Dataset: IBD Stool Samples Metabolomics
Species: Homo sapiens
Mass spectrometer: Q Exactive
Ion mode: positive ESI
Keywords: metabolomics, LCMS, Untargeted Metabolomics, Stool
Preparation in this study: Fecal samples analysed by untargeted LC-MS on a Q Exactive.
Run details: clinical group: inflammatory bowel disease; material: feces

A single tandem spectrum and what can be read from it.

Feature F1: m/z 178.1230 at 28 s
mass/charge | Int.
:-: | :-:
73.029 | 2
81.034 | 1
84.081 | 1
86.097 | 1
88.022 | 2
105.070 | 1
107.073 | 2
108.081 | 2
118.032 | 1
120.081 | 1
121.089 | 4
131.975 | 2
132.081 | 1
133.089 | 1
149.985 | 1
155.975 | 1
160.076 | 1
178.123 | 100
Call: Ion C11H16NO+, likely [M+H]+ of C11H15NO; structure open.
Assigned peaks: 178.123 = C11H16NO+ precursor; 133.089 = C9H11N+•; 132.081 = C9H10N+ (C2H6O lost); 121.089 = C8H11N+•; 120.081 = C8H10N+ (C3H6O lost); 108.081 = C7H10N+ (C4H6O lost); 107.073 = C7H9N+•; 105.070 = C8H9+ (C3H7NO lost); 86.097 = C5H12N+ (C6H4O lost); 84.081 = C5H10N+ (C6H6O lost); 81.034 = C5H5O+ (C6H11N lost)
